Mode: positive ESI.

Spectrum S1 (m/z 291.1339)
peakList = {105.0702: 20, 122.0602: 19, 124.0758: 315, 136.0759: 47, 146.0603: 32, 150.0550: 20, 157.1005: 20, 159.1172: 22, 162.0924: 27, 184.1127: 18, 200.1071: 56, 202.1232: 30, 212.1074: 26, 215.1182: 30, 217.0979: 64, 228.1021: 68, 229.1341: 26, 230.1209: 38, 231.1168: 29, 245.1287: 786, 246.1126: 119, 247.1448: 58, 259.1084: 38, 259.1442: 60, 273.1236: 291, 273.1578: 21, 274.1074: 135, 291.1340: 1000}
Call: Ion formula C15H19N2O4+; adduct and structure open. tR 237 s.
Peaks: m/z 124.0758 C7H10NO+ (C8H9NO3 lost); m/z 136.0759 C8H10NO+ (C7H9NO3 lost); m/z 146.0603 C9H8NO+ (C6H11NO3 lost); m/z 200.1071 C13H14NO+ (C2H5NO3 lost); m/z 217.0979 C12H13N2O2+ (C3H6O2 lost); m/z 228.1021 C14H14NO2+ (CH5NO2 lost); m/z 245.1287 C14H17N2O2+ (CH2O2 lost); m/z 246.1126 C14H16NO3+ (CH3NO lost); m/z 247.1448 C14H19N2O2+ (CO2 lost); m/z 259.1084 C14H15N2O3+ (CH4O lost); m/z 273.1236 C15H17N2O3+ (H2O lost); m/z 274.1074 C15H16NO4+ (NH3 lost); m/z 291.1340 C15H19N2O4+ (precursor)

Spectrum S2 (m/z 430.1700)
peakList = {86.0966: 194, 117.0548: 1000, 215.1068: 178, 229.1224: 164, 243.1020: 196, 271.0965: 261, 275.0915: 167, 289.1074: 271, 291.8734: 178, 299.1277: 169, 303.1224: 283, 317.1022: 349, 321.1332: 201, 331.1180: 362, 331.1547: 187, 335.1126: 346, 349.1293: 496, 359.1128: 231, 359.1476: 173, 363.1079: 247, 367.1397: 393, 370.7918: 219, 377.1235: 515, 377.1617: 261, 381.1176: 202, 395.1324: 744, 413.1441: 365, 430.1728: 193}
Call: Likely formula C19H24O10 ([M+NH4]+, ion C19H28NO10+). tR 250 s.
Peaks: m/z 117.0548 C5H9O3+; m/z 215.1068 C14H15O2+; m/z 229.1224 C15H17O2+; m/z 271.0965 C16H15O4+ (C3H13NO6 lost); m/z 289.1074 C16H17O5+ (C3H11NO5 lost); m/z 299.1277 C18H19O4+ (CH9NO6 lost); m/z 303.1224 C17H19O5+ (C2H9NO5 lost); m/z 317.1022 C17H17O6+ (C2H11NO4 lost); m/z 321.1332 C17H21O6+ (C2H7NO4 lost); m/z 331.1180 C18H19O6+ (CH9NO4 lost); m/z 335.1126 C17H19O7+ (C2H9NO3 lost); m/z 349.1293 C18H21O7+ (CH7NO3 lost); m/z 359.1128 C19H19O7+ (H9NO3 lost); m/z 363.1079 C18H19O8+ (CH9NO2 lost); m/z 367.1397 C18H23O8+ (CH5NO2 lost); m/z 377.1235 C19H21O8+ (2 H2O + NH3 lost); m/z 381.1176 C18H21O9+ (CH7NO lost); m/z 413.1441 C19H25O10+ (NH3 lost); m/z 430.1728 C19H28NO10+ (precursor)

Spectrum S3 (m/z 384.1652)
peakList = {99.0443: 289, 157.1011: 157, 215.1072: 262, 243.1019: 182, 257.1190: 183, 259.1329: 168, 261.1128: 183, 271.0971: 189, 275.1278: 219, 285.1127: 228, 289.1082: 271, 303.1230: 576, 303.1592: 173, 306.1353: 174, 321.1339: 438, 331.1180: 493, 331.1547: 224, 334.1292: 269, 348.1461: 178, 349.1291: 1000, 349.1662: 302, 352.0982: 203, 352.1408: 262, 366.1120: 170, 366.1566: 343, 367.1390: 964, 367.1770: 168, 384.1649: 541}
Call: Ion formula C18H26NO8+; adduct and structure open. tR 250 s.
Peaks: m/z 99.0443 C5H7O2+; m/z 157.1011 C12H13+; m/z 215.1072 C14H15O2+ (C4H11NO6 lost); m/z 243.1019 C15H15O3+ (C3H11NO5 lost); m/z 259.1329 C16H19O3+ (C2H7NO5 lost); m/z 261.1128 C15H17O4+ (C3H9NO4 lost); m/z 271.0971 C16H15O4+ (C2H11NO4 lost); m/z 275.1278 C16H19O4+ (C2H7NO4 lost); m/z 285.1127 C17H17O4+ (CH9NO4 lost); m/z 289.1082 C16H17O5+ (C2H9NO3 lost); m/z 303.1230 C17H19O5+ (CH7NO3 lost); m/z 321.1339 C17H21O6+ (CH5NO2 lost); m/z 331.1180 C18H19O6+ (2 H2O + NH3 lost); m/z 334.1292 C17H20NO6+ (CH6O2 lost); m/z 349.1291 C18H21O7+ (H2O + NH3 lost); m/z 352.1408 C17H22NO7+ (CH4O lost); m/z 366.1566 C18H24NO7+ (H2O lost); m/z 367.1390 C18H23O8+ (NH3 lost); m/z 384.1649 C18H26NO8+ (precursor)

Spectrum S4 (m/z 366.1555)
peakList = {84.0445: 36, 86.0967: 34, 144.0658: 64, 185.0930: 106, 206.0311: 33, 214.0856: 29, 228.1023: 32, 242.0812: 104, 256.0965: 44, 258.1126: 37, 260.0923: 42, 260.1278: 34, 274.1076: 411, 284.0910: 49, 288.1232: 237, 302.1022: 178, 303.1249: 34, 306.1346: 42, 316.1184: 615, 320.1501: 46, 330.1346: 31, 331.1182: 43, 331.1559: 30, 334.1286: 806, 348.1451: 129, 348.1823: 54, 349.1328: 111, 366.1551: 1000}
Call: Ion formula C18H24NO7+; adduct and structure open. tR 253 s.
Peaks: m/z 84.0445 C4H6NO+; m/z 86.0967 C5H12N+; m/z 144.0658 C6H10NO3+; m/z 228.1023 C14H14NO2+ (C4H10O5 lost); m/z 256.0965 C15H14NO3+ (C3H10O4 lost); m/z 258.1126 C15H16NO3+ (C3H8O4 lost); m/z 260.0923 C14H14NO4+ (C4H10O3 lost); m/z 260.1278 C15H18NO3+ (C3H6O4 lost); m/z 274.1076 C15H16NO4+ (C3H8O3 lost); m/z 284.0910 C16H14NO4+ (C2H10O3 lost); m/z 288.1232 C16H18NO4+ (C2H6O3 lost); m/z 302.1022 C16H16NO5+ (C2H8O2 lost); m/z 306.1346 C16H20NO5+ (C2H4O2 lost); m/z 316.1184 C17H18NO5+ (CH6O2 lost); m/z 320.1501 C17H22NO5+ (CH2O2 lost); m/z 331.1182 C18H19O6+ (H2O + NH3 lost); m/z 334.1286 C17H20NO6+ (CH4O lost); m/z 348.1451 C18H22NO6+ (H2O lost); m/z 366.1551 C18H24NO7+ (precursor)

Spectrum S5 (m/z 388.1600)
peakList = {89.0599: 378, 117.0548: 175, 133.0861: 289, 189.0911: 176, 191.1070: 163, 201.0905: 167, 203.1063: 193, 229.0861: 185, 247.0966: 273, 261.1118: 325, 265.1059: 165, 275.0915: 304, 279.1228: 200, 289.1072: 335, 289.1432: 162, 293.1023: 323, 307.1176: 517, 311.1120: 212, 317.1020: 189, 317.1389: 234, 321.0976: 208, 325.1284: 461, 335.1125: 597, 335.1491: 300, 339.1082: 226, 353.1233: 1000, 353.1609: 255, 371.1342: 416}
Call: Likely formula C17H22O9 ([M+NH4]+, ion C17H26NO9+). Class: Prenol lipids. tR 233 s.
Peaks: m/z 89.0599 C4H9O2+; m/z 117.0548 C5H9O3+; m/z 133.0861 C6H13O3+; m/z 189.0911 C12H13O2+ (C5H13NO7 lost); m/z 191.1070 C12H15O2+ (C5H11NO7 lost); m/z 201.0905 C13H13O2+ (C4H13NO7 lost); m/z 203.1063 C13H15O2+ (C4H11NO7 lost); m/z 229.0861 C14H13O3+ (C3H13NO6 lost); m/z 247.0966 C14H15O4+ (C3H11NO5 lost); m/z 261.1118 C15H17O4+ (C2H9NO5 lost); m/z 275.0915 C15H15O5+ (C2H11NO4 lost); m/z 279.1228 C15H19O5+ (C2H7NO4 lost); m/z 289.1072 C16H17O5+ (CH9NO4 lost); m/z 293.1023 C15H17O6+ (C2H9NO3 lost); m/z 307.1176 C16H19O6+ (CH7NO3 lost); m/z 311.1120 C15H19O7+ (C2H7NO2 lost); m/z 317.1020 C17H17O6+ (H9NO3 lost); m/z 321.0976 C16H17O7+ (CH9NO2 lost); m/z 325.1284 C16H21O7+ (CH5NO2 lost); m/z 335.1125 C17H19O7+ (2 H2O + NH3 lost); m/z 339.1082 C16H19O8+ (CH7NO lost); m/z 353.1233 C17H21O8+ (H2O + NH3 lost); m/z 371.1342 C17H23O9+ (NH3 lost)

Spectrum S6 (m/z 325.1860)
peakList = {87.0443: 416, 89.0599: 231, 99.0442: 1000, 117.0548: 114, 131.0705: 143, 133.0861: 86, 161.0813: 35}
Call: Ion formula C14H29O8+; adduct and structure open. tR 249 s.
Peaks: m/z 87.0443 C4H7O2+; m/z 89.0599 C4H9O2+; m/z 99.0442 C5H7O2+; m/z 117.0548 C5H9O3+; m/z 131.0705 C6H11O3+ (C8H18O5 lost); m/z 133.0861 C6H13O3+ (C8H16O5 lost)

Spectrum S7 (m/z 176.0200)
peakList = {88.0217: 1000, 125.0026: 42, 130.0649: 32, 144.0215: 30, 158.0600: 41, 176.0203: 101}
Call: Ion formula C6H10NOS2+; adduct and structure open. tR 234 s.
Chance of each structure for C6H11NO2S2 [M+H-H2O]+: 3-(dimethylcarbamothioylsulfanyl)propanoic acid, CN(C)C(=S)SCCC(=O)O 30%; something else 70%
Peaks: m/z 88.0217 C3H6NS+ (C3H4OS lost); m/z 176.0203 C6H10NOS2+ (precursor)

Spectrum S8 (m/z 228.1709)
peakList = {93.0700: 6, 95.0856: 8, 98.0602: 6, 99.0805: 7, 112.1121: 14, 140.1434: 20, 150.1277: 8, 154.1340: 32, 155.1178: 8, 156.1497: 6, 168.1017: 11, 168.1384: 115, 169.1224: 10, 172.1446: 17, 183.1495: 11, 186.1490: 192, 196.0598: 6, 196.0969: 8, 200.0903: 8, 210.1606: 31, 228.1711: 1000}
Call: Likely formula C11H21N3O2 ([M+H]+, ion C11H22N3O2+). tR 233 s.
Peaks: m/z 112.1121 C7H14N+ (C4H8N2O2 lost); m/z 140.1434 C9H18N+ (C2H4N2O2 lost); m/z 150.1277 C10H16N+ (CH6N2O2 lost); m/z 154.1340 C8H16N3+ (C3H6O2 lost); m/z 155.1178 C8H15N2O+ (C3H7NO lost); m/z 168.1017 C9H14NO2+ (C2H8N2 lost); m/z 168.1384 C10H18NO+ (CH4N2O lost); m/z 169.1224 C10H17O2+ (CH5N3 lost); m/z 172.1446 C8H18N3O+ (C3H4O lost); m/z 183.1495 C10H19N2O+ (CH3NO lost); m/z 186.1490 C10H20NO2+ (CH2N2 lost); m/z 210.1606 C11H20N3O+ (H2O lost); m/z 228.1711 C11H22N3O2+ (precursor)

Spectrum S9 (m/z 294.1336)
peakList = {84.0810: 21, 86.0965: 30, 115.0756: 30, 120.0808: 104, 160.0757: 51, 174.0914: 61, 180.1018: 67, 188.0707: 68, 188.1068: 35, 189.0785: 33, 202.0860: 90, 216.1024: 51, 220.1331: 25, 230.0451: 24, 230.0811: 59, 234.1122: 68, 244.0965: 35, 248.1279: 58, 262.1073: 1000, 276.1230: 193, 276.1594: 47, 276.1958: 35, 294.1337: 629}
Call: Ion formula C15H20NO5+; adduct and structure open. tR 232 s.
Peaks: m/z 120.0808 C8H10N+ (C7H10O5 lost); m/z 160.0757 C10H10NO+ (C5H10O4 lost); m/z 174.0914 C11H12NO+ (C4H8O4 lost); m/z 180.1018 C10H14NO2+ (C5H6O3 lost); m/z 188.0707 C11H10NO2+ (C4H10O3 lost); m/z 202.0860 C12H12NO2+ (C3H8O3 lost); m/z 216.1024 C13H14NO2+ (C2H6O3 lost); m/z 230.0811 C13H12NO3+ (C2H8O2 lost); m/z 234.1122 C13H16NO3+ (C2H4O2 lost); m/z 248.1279 C14H18NO3+ (CH2O2 lost); m/z 262.1073 C14H16NO4+ (CH4O lost); m/z 276.1230 C15H18NO4+ (H2O lost); m/z 294.1337 C15H20NO5+ (precursor)

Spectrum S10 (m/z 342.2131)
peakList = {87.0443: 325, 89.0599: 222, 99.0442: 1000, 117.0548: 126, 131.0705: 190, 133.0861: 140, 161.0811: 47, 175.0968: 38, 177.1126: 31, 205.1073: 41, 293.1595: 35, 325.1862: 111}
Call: Likely formula C14H28O8 ([M+NH4]+, ion C14H32NO8+). tR 251 s.
Chance of each structure for C14H28O8 [M+NH4]+: COC(=O)CCOCCOCCOCCOCCOCCO 23%; something else 77%
Peaks: m/z 87.0443 C4H7O2+; m/z 89.0599 C4H9O2+; m/z 99.0442 C5H7O2+; m/z 117.0548 C5H9O3+; m/z 131.0705 C6H11O3+; m/z 133.0861 C6H13O3+; m/z 161.0811 C7H13O4+ (C7H19NO4 lost); m/z 325.1862 C14H29O8+ (NH3 lost)

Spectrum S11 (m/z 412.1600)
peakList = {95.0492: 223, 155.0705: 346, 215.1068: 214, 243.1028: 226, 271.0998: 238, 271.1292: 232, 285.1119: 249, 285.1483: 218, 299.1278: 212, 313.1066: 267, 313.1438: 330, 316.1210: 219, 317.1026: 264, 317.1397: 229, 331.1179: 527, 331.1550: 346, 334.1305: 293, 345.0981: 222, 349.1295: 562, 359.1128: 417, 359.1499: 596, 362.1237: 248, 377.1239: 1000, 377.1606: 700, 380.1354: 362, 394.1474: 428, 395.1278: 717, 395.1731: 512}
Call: Ion formula C19H26NO9+; adduct and structure open. tR 253 s.
Peaks: m/z 95.0492 C6H7O+; m/z 155.0705 C8H11O3+; m/z 215.1068 C14H15O2+ (C5H11NO7 lost); m/z 243.1028 C15H15O3+ (C4H11NO6 lost); m/z 285.1119 C17H17O4+ (C2H9NO5 lost); m/z 285.1483 C18H21O3+ (CH5NO6 lost); m/z 299.1278 C18H19O4+ (CH7NO5 lost); m/z 313.1066 C18H17O5+ (CH9NO4 lost); m/z 317.1026 C17H17O6+ (C2H9NO3 lost); m/z 317.1397 C18H21O5+ (CH5NO4 lost); m/z 331.1179 C18H19O6+ (CH7NO3 lost); m/z 345.0981 C18H17O7+ (CH9NO2 lost); m/z 349.1295 C18H21O7+ (CH5NO2 lost); m/z 359.1128 C19H19O7+ (2 H2O + NH3 lost); m/z 362.1237 C18H20NO7+ (CH6O2 lost); m/z 377.1239 C19H21O8+ (H2O + NH3 lost); m/z 380.1354 C18H22NO8+ (CH4O lost)

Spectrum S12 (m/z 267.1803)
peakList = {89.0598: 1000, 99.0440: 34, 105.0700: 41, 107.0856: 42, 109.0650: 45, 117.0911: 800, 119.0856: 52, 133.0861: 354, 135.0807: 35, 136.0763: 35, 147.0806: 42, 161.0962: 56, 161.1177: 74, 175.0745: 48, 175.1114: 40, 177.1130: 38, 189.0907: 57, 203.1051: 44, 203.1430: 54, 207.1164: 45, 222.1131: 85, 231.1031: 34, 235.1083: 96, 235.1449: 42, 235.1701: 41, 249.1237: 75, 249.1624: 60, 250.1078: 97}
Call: Likely formula C12H26O6 ([M+H]+, ion C12H27O6+). Class: Organooxygen compounds. tR 234 s.
Chance of each structure for C12H26O6 [M+H]+: 3,6,9,12,15-Pentaoxaheptadecan-1-ol, CCOCCOCCOCCOCCOCCO 35%; something else 65%
Peaks: m/z 89.0598 C4H9O2+ (C8H18O4 lost); m/z 105.0700 C8H9+ (C4H18O6 lost); m/z 107.0856 C8H11+ (C4H16O6 lost); m/z 109.0650 C7H9O+ (C5H18O5 lost); m/z 117.0911 C6H13O2+ (C6H14O4 lost); m/z 119.0856 C9H11+ (C3H16O6 lost); m/z 133.0861 C6H13O3+ (C6H14O3 lost); m/z 161.1177 C8H17O3+ (C4H10O3 lost)

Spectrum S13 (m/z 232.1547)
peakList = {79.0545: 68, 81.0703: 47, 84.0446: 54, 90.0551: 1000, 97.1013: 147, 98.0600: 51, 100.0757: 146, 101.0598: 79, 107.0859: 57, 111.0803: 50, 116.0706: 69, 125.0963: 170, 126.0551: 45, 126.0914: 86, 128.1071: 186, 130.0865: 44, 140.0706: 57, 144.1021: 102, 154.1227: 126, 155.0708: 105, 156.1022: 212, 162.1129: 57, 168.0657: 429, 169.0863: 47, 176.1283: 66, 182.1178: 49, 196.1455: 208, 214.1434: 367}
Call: Ion formula C11H22NO4+; adduct and structure open. Class: Carboxylic acids and derivatives. tR 240 s.
Peaks: m/z 79.0545 C6H7+ (C5H15NO4 lost); m/z 81.0703 C6H9+ (C5H13NO4 lost); m/z 84.0446 C4H6NO+ (C7H16O3 lost); m/z 90.0551 C3H8NO2+ (C8H14O2 lost); m/z 97.1013 C7H13+ (C4H9NO4 lost); m/z 98.0600 C5H8NO+ (C6H14O3 lost); m/z 100.0757 C5H10NO+ (C6H12O3 lost); m/z 101.0598 C5H9O2+ (C6H13NO2 lost); m/z 107.0859 C8H11+ (C3H11NO4 lost); m/z 111.0803 C7H11O+ (C4H11NO3 lost); m/z 116.0706 C5H10NO2+ (C6H12O2 lost); m/z 125.0963 C8H13O+ (C3H9NO3 lost); m/z 126.0551 C6H8NO2+ (C5H14O2 lost); m/z 126.0914 C7H12NO+ (C4H10O3 lost); m/z 128.1071 C7H14NO+ (C4H8O3 lost); m/z 130.0865 C6H12NO2+ (C5H10O2 lost); m/z 144.1021 C7H14NO2+ (C4H8O2 lost); m/z 154.1227 C9H16NO+ (C2H6O3 lost); m/z 155.0708 C8H11O3+ (C3H11NO lost); m/z 156.1022 C8H14NO2+ (C3H8O2 lost); m/z 162.1129 C7H16NO3+ (C4H6O lost); m/z 169.0863 C9H13O3+ (C2H9NO lost); m/z 176.1283 C8H18NO3+ (C3H4O lost); m/z 182.1178 C10H16NO2+ (CH6O2 lost); m/z 214.1434 C11H20NO3+ (H2O lost)

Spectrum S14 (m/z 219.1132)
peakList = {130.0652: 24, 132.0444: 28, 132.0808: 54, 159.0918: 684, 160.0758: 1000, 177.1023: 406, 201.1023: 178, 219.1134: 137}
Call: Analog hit: C5:0 Serotonin | CCCCC(=O)NCCc1c[nH]c2ccc(O)cc12 | [M+H]+ | delta -42.0470 | -C3H6. So [M+H]+ of C12H14N2O2. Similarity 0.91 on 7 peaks. tR 233 s.
Peaks: m/z 132.0444 C8H6NO+ (C4H9NO lost); m/z 132.0808 C9H10N+ (C3H5NO2 lost); m/z 159.0918 C10H11N2+ (C2H4O2 lost); m/z 160.0758 C10H10NO+ (C2H5NO lost); m/z 177.1023 C10H13N2O+ (C2H2O lost); m/z 201.1023 C12H13N2O+ (H2O lost); m/z 219.1134 C12H15N2O2+ (precursor)

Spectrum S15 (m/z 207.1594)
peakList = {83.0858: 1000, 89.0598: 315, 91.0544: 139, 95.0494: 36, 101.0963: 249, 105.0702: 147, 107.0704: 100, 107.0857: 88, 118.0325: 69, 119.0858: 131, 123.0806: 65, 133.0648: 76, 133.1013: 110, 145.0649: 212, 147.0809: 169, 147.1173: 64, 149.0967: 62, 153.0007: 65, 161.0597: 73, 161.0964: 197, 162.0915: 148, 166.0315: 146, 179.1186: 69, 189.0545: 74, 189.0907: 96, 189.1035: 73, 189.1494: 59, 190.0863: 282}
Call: Likely formula C10H22O4 ([M+H]+, ion C10H23O4+). Class: Organooxygen compounds. tR 241 s.
Peaks: m/z 83.0858 C6H11+ (C4H12O4 lost); m/z 89.0598 C4H9O2+ (C6H14O2 lost); m/z 91.0544 C7H7+ (C3H16O4 lost); m/z 101.0963 C6H13O+ (C4H10O3 lost); m/z 105.0702 C8H9+ (C2H14O4 lost); m/z 107.0704 C4H11O3+ (C6H12O lost); m/z 107.0857 C8H11+ (C2H12O4 lost); m/z 119.0858 C9H11+ (CH12O4 lost); m/z 123.0806 C8H11O+ (C2H12O3 lost); m/z 189.1494 C10H21O3+ (H2O lost)

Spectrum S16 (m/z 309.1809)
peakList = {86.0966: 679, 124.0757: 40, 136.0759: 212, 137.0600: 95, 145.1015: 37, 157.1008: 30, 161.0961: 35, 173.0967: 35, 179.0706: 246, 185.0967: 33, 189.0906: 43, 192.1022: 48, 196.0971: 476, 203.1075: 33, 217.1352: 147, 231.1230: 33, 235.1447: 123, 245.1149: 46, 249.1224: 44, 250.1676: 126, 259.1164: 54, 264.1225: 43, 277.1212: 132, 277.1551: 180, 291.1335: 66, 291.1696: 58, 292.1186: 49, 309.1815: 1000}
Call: Likely formula C16H24N2O4 ([M+H]+, ion C16H25N2O4+). Class: Carboxylic acids and derivatives. tR 252 s.
Chance of each structure for C16H24N2O4 [M+H]+: COC(=O)C(Cc1ccc(O)cc1)NC(=O)C(N)CC(C)C 18%; something else 82%
Peaks: m/z 86.0966 C5H12N+; m/z 124.0757 C7H10NO+ (C9H15NO3 lost); m/z 136.0759 C8H10NO+ (C8H15NO3 lost); m/z 137.0600 C8H9O2+ (C8H16N2O2 lost); m/z 145.1015 C11H13+ (C5H12N2O4 lost); m/z 157.1008 C12H13+ (C4H12N2O4 lost); m/z 161.0961 C11H13O+ (C5H12N2O3 lost); m/z 173.0967 C12H13O+ (C4H12N2O3 lost); m/z 179.0706 C10H11O3+ (C6H14N2O lost); m/z 185.0967 C13H13O+ (C3H12N2O3 lost); m/z 189.0906 C12H13O2+ (C4H12N2O2 lost); m/z 192.1022 C11H14NO2+ (C5H11NO2 lost); m/z 196.0971 C10H14NO3+ (C6H11NO lost); m/z 203.1075 C13H15O2+ (C3H10N2O2 lost); m/z 235.1447 C13H19N2O2+ (C3H6O2 lost); m/z 250.1676 C14H22N2O2+•; m/z 264.1225 C14H18NO4+ (C2H7N lost); m/z 277.1551 C15H21N2O3+ (CH4O lost); m/z 291.1696 C16H23N2O3+ (H2O lost); m/z 309.1815 C16H25N2O4+ (precursor)

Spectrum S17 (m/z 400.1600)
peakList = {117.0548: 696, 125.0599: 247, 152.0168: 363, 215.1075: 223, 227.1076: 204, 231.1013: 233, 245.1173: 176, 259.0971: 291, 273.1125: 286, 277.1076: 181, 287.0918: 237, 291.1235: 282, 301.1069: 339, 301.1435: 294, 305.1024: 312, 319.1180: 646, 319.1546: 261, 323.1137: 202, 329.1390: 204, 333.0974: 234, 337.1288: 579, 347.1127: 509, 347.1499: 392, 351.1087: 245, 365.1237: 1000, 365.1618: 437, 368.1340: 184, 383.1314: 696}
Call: Likely formula C18H22O9 ([M+NH4]+, ion C18H26NO9+). tR 248 s.
Peaks: m/z 117.0548 C5H9O3+; m/z 125.0599 C7H9O2+; m/z 215.1075 C14H15O2+ (C4H11NO7 lost); m/z 227.1076 C15H15O2+ (C3H11NO7 lost); m/z 231.1013 C14H15O3+ (C4H11NO6 lost); m/z 245.1173 C15H17O3+ (C3H9NO6 lost); m/z 259.0971 C15H15O4+ (C3H11NO5 lost); m/z 273.1125 C16H17O4+ (C2H9NO5 lost); m/z 277.1076 C15H17O5+ (C3H9NO4 lost); m/z 287.0918 C16H15O5+ (C2H11NO4 lost); m/z 291.1235 C16H19O5+ (C2H7NO4 lost); m/z 301.1069 C17H17O5+ (CH9NO4 lost); m/z 305.1024 C16H17O6+ (C2H9NO3 lost); m/z 319.1180 C17H19O6+ (CH7NO3 lost); m/z 323.1137 C16H19O7+ (C2H7NO2 lost); m/z 333.0974 C17H17O7+ (CH9NO2 lost); m/z 337.1288 C17H21O7+ (CH5NO2 lost); m/z 347.1127 C18H19O7+ (2 H2O + NH3 lost); m/z 351.1087 C17H19O8+ (CH7NO lost); m/z 365.1237 C18H21O8+ (H2O + NH3 lost); m/z 368.1340 C17H22NO8+ (CH4O lost)

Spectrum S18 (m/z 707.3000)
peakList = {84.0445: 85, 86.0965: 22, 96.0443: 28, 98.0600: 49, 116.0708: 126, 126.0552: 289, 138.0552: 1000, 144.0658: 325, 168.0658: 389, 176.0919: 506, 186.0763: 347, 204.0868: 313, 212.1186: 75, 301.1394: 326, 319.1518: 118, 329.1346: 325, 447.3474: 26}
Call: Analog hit: (NAG)(anNAM)-Ae | CC(=O)NC1C(OC2C3COC(O3)C(NC(C)=O)C2OC(C)C(=O)NC(C)C(=O)NC(CCC(=O)O)C(=O)O)OC(CO)C(O)C1O | [M+H]+ | delta +28.0313 | +C2H4. Ion C29H47N4O16+, neutral C29H46N4O16. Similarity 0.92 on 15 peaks. tR 243 s.
Peaks: m/z 84.0445 C4H6NO+; m/z 96.0443 C5H6NO+; m/z 98.0600 C5H8NO+; m/z 116.0708 C5H10NO2+; m/z 126.0552 C6H8NO2+; m/z 138.0552 C7H8NO2+; m/z 144.0658 C6H10NO3+; m/z 168.0658 C8H10NO3+; m/z 176.0919 C7H14NO4+; m/z 186.0763 C8H12NO4+; m/z 204.0868 C8H14NO5+; m/z 301.1394 C13H21N2O6+; m/z 319.1518 C16H21N3O4+•; m/z 329.1346 C14H21N2O7+

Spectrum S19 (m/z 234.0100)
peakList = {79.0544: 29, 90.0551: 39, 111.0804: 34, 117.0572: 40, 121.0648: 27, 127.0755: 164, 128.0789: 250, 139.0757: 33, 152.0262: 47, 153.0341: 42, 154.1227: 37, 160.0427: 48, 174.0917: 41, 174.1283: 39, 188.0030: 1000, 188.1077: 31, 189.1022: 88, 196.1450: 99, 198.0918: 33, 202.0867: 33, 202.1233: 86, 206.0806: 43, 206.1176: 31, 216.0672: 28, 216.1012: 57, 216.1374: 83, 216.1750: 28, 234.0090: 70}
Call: No annotation. tR 239 s.

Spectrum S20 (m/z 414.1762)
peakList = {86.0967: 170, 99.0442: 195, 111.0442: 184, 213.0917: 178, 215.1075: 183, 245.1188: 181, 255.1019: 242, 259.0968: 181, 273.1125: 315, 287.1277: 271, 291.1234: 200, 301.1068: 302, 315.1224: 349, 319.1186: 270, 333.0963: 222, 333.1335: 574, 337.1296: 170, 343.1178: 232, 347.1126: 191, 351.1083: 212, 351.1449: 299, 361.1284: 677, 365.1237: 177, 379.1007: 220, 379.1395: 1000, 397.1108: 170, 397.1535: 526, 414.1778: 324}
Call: Ion formula C19H28NO9+; adduct and structure open. tR 252 s.
Peaks: m/z 99.0442 C5H7O2+; m/z 111.0442 C6H7O2+; m/z 213.0917 C14H13O2+; m/z 215.1075 C14H15O2+ (C5H13NO7 lost); m/z 255.1019 C16H15O3+ (C3H13NO6 lost); m/z 273.1125 C16H17O4+ (C3H11NO5 lost); m/z 287.1277 C17H19O4+ (C2H9NO5 lost); m/z 291.1234 C16H19O5+ (C3H9NO4 lost); m/z 301.1068 C17H17O5+ (C2H11NO4 lost); m/z 315.1224 C18H19O5+ (CH9NO4 lost); m/z 319.1186 C17H19O6+ (C2H9NO3 lost); m/z 333.0963 C17H17O7+ (C2H11NO2 lost); m/z 333.1335 C18H21O6+ (CH7NO3 lost); m/z 337.1296 C17H21O7+ (C2H7NO2 lost); m/z 343.1178 C19H19O6+ (H9NO3 lost); m/z 347.1126 C18H19O7+ (CH9NO2 lost); m/z 351.1083 C17H19O8+ (C2H9NO lost); m/z 351.1449 C18H23O7+ (CH5NO2 lost); m/z 361.1284 C19H21O7+ (2 H2O + NH3 lost); m/z 365.1237 C18H21O8+ (CH7NO lost); m/z 379.1395 C19H23O8+ (H2O + NH3 lost); m/z 414.1778 C19H28NO9+ (precursor)

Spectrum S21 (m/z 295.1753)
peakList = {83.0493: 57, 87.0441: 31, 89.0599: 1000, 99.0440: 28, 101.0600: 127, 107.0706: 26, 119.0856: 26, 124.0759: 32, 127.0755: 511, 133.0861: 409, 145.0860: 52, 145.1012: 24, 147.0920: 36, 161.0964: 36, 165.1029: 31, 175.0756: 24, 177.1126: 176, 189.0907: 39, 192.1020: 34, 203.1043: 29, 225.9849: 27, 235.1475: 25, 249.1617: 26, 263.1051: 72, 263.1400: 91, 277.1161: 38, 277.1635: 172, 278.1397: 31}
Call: Likely formula C13H26O7 ([M+H]+, ion C13H27O7+). tR 247 s.
Peaks: m/z 83.0493 C5H7O+; m/z 89.0599 C4H9O2+; m/z 101.0600 C5H9O2+ (C8H18O5 lost); m/z 127.0755 C7H11O2+ (C6H16O5 lost); m/z 133.0861 C6H13O3+ (C7H14O4 lost); m/z 145.0860 C7H13O3+ (C6H14O4 lost); m/z 177.1126 C8H17O4+ (C5H10O3 lost)

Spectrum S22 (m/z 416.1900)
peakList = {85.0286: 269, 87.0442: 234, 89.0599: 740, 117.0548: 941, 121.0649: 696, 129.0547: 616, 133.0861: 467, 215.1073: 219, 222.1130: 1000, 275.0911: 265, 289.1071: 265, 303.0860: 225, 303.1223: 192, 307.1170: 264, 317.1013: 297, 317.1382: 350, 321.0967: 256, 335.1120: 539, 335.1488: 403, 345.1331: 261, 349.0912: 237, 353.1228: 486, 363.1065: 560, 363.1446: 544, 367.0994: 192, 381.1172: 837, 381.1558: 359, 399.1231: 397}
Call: Ion formula C19H30NO9+; adduct and structure open. tR 243 s.
Peaks: m/z 85.0286 C4H5O2+; m/z 87.0442 C4H7O2+; m/z 89.0599 C4H9O2+; m/z 117.0548 C5H9O3+; m/z 121.0649 C8H9O+; m/z 129.0547 C6H9O3+; m/z 133.0861 C6H13O3+; m/z 215.1073 C14H15O2+; m/z 222.1130 C12H16NO3+ (C7H14O6 lost); m/z 289.1071 C16H17O5+ (C3H13NO4 lost); m/z 303.0860 C16H15O6+ (C3H15NO3 lost); m/z 303.1223 C17H19O5+ (C2H11NO4 lost); m/z 307.1170 C16H19O6+ (C3H11NO3 lost); m/z 317.1013 C17H17O6+ (C2H13NO3 lost); m/z 317.1382 C18H21O5+ (CH9NO4 lost); m/z 321.0967 C16H17O7+ (C3H13NO2 lost); m/z 335.1120 C17H19O7+ (C2H11NO2 lost); m/z 335.1488 C18H23O6+ (CH7NO3 lost); m/z 345.1331 C19H21O6+ (H9NO3 lost); m/z 353.1228 C17H21O8+ (C2H9NO lost); m/z 363.1446 C19H23O7+ (2 H2O + NH3 lost); m/z 381.1558 C19H25O8+ (H2O + NH3 lost)

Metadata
Source given for the study: environmental samples
Mass spectrometer: Q Exactive
This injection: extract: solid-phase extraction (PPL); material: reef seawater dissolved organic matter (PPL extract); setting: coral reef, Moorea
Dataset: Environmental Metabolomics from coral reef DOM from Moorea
